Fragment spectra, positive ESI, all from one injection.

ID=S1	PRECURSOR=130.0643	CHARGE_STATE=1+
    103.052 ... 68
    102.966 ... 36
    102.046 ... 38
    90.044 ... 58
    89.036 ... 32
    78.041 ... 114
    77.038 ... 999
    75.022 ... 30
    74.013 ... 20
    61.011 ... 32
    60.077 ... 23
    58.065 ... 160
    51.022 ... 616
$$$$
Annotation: Ion formula C9H8N+; adduct and structure open. Estimated probability 1.00. Retention time: 1.3 min.
Assigned peaks: 51.022 = C4H3+ (loss of C5H5N); 77.038 = C6H5+ (loss of C3H3N)

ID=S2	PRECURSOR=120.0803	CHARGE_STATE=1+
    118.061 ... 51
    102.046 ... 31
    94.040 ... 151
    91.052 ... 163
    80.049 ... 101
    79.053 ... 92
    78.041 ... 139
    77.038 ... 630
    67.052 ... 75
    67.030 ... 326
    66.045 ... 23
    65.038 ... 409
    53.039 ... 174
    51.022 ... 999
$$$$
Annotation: Ion formula C8H10N+; adduct and structure open. Estimated probability 0.92. Retention time: 1.4 min.
Assigned peaks: 51.022 = C4H3+ (loss of C4H7N); 53.039 = C4H5+ (loss of C4H5N); 65.038 = C5H5+ (loss of C3H5N); 77.038 = C6H5+ (loss of C2H5N); 79.053 = C6H7+ (loss of C2H3N); 80.049 = C5H6N+ (loss of C3H4)

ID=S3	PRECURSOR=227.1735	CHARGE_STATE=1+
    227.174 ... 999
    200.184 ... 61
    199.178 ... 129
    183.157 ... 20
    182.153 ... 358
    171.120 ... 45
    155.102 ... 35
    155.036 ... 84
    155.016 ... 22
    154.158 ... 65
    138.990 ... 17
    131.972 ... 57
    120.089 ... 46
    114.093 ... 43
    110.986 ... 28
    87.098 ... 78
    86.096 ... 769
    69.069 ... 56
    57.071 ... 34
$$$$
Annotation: Likely formula C12H22N2O2 ([M+H]+, ion C12H23N2O2+). Class: Carboxylic acids and derivatives. Estimated probability 0.95. Retention time: 1.4 min.
Structure candidates for C12H22N2O2 [M+H]+, most likely first: 0.51 Cyclo(L-leucyl-leucyl), CC(C)CC1NC(=O)C(CC(C)C)NC1=O; 0.04 Cyclo-(Leu-Ile), CCC(C)C1N=C(O)C(CC(C)C)N=C1O; 0.45 not listed
Assigned peaks: 57.071 = C4H9+; 69.069 = C5H9+; 86.096 = C5H12N+; 114.093 = C6H12NO+; 154.158 = C10H20N+ (loss of C2H3NO2); 182.153 = C11H20NO+ (loss of CH3NO); 227.174 = C12H23N2O2+ precursor

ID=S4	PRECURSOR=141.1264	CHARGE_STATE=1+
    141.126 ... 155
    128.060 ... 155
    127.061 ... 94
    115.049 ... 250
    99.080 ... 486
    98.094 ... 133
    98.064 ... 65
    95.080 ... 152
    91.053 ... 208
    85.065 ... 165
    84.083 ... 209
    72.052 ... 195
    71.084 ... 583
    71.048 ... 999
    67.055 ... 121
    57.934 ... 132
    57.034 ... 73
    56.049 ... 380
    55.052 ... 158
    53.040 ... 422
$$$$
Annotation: Ion formula C9H17O+; adduct and structure open. Estimated probability 0.94. Retention time: 1.6 min.
Structure candidates for C9H16O [M+H]+, most likely first: 0.28 2-Nonenal, CCCCCCC=CC=O; 0.20 3-nonen-2-one, CCCCCC=CC(C)=O; 0.08 3-methyloct-2-enal, CCCCCC(C)=CC=O; 0.44 not listed
Assigned peaks: 53.040 = C4H5+ (loss of C5H12O); 57.034 = C3H5O+ (loss of C6H12); 67.055 = C5H7+ (loss of C4H10O); 71.048 = C4H7O+ (loss of C5H10); 71.084 = C5H11+ (loss of C4H6O); 85.065 = C5H9O+ (loss of C4H8); 99.080 = C6H11O+ (loss of C3H6); 141.126 = C9H17O+ precursor

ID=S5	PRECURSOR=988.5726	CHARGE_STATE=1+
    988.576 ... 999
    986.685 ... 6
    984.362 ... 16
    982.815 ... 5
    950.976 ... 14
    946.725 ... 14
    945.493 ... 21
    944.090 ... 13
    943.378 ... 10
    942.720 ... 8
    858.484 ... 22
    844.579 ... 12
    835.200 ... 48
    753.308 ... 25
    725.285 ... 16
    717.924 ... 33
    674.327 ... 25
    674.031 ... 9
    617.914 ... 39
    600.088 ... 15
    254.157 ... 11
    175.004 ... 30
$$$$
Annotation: Not annotated. Retention time: 1.7 min.

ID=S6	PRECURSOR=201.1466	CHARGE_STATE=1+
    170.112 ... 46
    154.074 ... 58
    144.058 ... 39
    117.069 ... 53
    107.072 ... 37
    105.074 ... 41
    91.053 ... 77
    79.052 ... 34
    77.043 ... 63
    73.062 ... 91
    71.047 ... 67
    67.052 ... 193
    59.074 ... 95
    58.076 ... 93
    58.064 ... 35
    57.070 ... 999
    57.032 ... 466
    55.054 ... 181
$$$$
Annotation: Ion formula C11H21O3+; adduct and structure open. Estimated probability 0.99. Retention time: 1.8 min.
Assigned peaks: 55.054 = C4H7+; 57.032 = C3H5O+; 57.070 = C4H9+; 71.047 = C4H7O+; 91.053 = C7H7+; 117.069 = C9H9+ (loss of C2H12O3)

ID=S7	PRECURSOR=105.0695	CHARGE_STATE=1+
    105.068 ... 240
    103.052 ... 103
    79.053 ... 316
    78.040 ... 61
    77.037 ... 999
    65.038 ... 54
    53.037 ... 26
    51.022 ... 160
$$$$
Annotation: Ion formula C8H9+; adduct and structure open. Estimated probability 1.00. Retention time: 1.9 min.
Assigned peaks: 51.022 = C4H3+ (loss of C4H6); 65.038 = C5H5+ (loss of C3H4); 77.037 = C6H5+ (loss of C2H4); 79.053 = C6H7+ (loss of C2H2); 105.068 = C8H9+ precursor

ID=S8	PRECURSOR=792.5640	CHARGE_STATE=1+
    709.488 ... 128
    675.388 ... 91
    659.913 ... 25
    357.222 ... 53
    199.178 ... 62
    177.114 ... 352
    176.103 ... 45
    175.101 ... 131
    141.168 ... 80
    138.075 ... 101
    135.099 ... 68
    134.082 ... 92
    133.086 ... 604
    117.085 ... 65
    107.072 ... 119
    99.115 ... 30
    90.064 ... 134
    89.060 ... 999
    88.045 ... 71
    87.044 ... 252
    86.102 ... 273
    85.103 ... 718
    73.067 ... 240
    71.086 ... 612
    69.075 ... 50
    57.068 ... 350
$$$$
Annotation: Ion formula C38H82NO15+; adduct and structure open. Class: Organooxygen compounds. Estimated probability 0.95. Retention time: 2.3 min.
Assigned peaks: 57.068 = C4H9+; 71.086 = C5H11+; 87.044 = C4H7O2+; 89.060 = C4H9O2+; 133.086 = C6H13O3+; 357.222 = C26H29O+

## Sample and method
Acquired on: Agilent QTOF
Run type: medium control
Medium: CGA
Dataset: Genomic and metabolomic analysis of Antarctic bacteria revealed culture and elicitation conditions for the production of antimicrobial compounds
